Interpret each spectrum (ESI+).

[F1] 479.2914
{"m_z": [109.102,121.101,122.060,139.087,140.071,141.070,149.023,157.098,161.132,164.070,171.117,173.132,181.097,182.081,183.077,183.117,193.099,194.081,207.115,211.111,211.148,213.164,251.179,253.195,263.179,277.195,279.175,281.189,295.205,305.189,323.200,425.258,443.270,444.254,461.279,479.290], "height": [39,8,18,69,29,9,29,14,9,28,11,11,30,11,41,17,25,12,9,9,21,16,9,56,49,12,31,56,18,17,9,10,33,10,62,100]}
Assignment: [M+H]+ of C29H38N2O4. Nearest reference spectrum Ikarugamycin, CCC1C(C)CC2C1C=CC1C3CC=CC(=O)NCCCc4[nH]c(O)c(c4O)C(=O)C=CC3CC12; the fit is partial, so an isomer is as likely. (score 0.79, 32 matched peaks). Eluted at 414 s.
Fragment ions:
109.102 = C8H13+
121.101 = C9H13+
122.060 = C7H8NO+
139.087 = C7H11N2O+
140.071 = C7H10NO2+
141.070 = C11H9+
157.098 = C7H13N2O2+
164.070 = C9H10NO2+
171.117 = C13H15+
173.132 = C13H17+
181.097 = C9H13N2O2+
182.081 = C9H12NO3+
183.077 = C8H11N2O3+
183.117 = C14H15+
194.081 = C10H12NO3+
211.148 = C16H19+
213.164 = C16H21+
253.195 = C19H25+
263.179 = C20H23+
279.175 = C20H23O+
281.189 = C20H25O+
295.205 = C21H27O+
323.200 = C22H27O2+
461.279 = C29H37N2O3+ (loss of H2O)
479.290 = precursor

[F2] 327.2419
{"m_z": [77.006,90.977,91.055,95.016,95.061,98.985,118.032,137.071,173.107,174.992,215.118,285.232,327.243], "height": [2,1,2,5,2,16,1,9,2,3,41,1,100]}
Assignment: Unassigned. Eluted at 418 s.

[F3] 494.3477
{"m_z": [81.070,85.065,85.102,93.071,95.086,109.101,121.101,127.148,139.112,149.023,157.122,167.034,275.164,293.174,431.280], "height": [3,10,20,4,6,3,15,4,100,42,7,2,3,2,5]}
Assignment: The ion is C28H48NO6+. Eluted at 424 s.
Fragment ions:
85.065 = C5H9O+
85.102 = C6H13+
95.086 = C7H11+
121.101 = C9H13+
127.148 = C9H19+
139.112 = C9H15O+
149.023 = C8H5O3+
157.122 = C9H17O2+
431.280 = C26H39O5+ (loss of C2H9NO)

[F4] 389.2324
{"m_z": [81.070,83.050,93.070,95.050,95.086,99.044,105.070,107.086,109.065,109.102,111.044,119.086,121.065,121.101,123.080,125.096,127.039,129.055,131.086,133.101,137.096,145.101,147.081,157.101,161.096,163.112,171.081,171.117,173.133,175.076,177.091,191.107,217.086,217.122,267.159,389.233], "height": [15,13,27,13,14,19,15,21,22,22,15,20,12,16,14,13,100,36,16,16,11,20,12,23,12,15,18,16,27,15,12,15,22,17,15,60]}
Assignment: The ion is C23H33O5+. Eluted at 426 s.
Fragment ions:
81.070 = C6H9+
83.050 = C5H7O+
93.070 = C7H9+
95.050 = C6H7O+
95.086 = C7H11+
99.044 = C5H7O2+
105.070 = C8H9+
107.086 = C8H11+
109.065 = C7H9O+
109.102 = C8H13+
111.044 = C6H7O2+
119.086 = C9H11+
121.065 = C8H9O+
121.101 = C9H13+
123.080 = C8H11O+
125.096 = C8H13O+
127.039 = C6H7O3+
129.055 = C6H9O3+
131.086 = C10H11+
133.101 = C10H13+
137.096 = C9H13O+
145.101 = C11H13+
147.081 = C10H11O+
157.101 = C12H13+
161.096 = C11H13O+
163.112 = C11H15O+
171.081 = C12H11O+
171.117 = C13H15+
173.133 = C13H17+
175.076 = C11H11O2+
177.091 = C11H13O2+
191.107 = C12H15O2+
217.086 = C13H13O3+
217.122 = C14H17O2+
267.159 = C15H23O4+
389.233 = precursor

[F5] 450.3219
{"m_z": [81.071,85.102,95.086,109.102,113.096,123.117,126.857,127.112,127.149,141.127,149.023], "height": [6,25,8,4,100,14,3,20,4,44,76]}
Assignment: The ion is C26H44NO5+. Likely class: Benzene and substituted derivatives. Eluted at 428 s.
Fragment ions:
81.071 = C6H9+
85.102 = C6H13+
95.086 = C7H11+
113.096 = C7H13O+
123.117 = C9H15+
127.112 = C8H15O+
127.149 = C9H19+
141.127 = C9H17O+
149.023 = C8H5O3+

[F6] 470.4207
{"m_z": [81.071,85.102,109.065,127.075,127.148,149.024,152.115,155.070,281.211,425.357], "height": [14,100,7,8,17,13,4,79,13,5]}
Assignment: The ion is C28H56NO4+. Likely class: Fatty Acyls. Eluted at 428 s.
Fragment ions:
81.071 = C6H9+
85.102 = C6H13+
109.065 = C7H9O+
127.075 = C7H11O2+
127.148 = C9H19+
155.070 = C8H11O3+

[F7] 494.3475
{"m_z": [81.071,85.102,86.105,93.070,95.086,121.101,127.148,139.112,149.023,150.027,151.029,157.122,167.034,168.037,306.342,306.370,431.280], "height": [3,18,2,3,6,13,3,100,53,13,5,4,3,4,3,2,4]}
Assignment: The ion is C28H48NO6+. Eluted at 430 s.
Fragment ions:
85.102 = C6H13+
95.086 = C7H11+
121.101 = C9H13+
139.112 = C9H15O+
149.023 = C8H5O3+
431.280 = C26H39O5+ (loss of C2H9NO)

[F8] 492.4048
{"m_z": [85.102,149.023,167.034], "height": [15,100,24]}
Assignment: C30H54NO4+; most likely C30H50O4 as [M+NH4]+. No structure assigned. Likely class: Benzene and substituted derivatives. Eluted at 431 s.
Candidates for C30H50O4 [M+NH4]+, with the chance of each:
4% Diundecyl phthalate, CCCCCCCCCCCOC(=O)c1ccccc1C(=O)OCCCCCCCCCCC
3% bis(9-methyldecyl) benzene-1,4-dicarboxylate, CC(C)CCCCCCCCOC(=O)c1ccc(C(=O)OCCCCCCCCC(C)C)cc1
3% CCCCCCCCCCCCOC(=O)c1ccc(C(=O)OCCCCCCCCCC)cc1 (in silico)
90% not listed
Fragment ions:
85.102 = C6H13+
149.023 = C8H5O3+
167.034 = C8H7O4+

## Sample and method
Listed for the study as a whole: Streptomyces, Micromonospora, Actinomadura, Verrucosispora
Instrument: Q Exactive
Method: Q Exactive, C18, positive mode
Time: 7 days
Strain: PTE-060
Medium: medium A1
Extract: ethyl acetate
Material: bacterial culture crude extract
Data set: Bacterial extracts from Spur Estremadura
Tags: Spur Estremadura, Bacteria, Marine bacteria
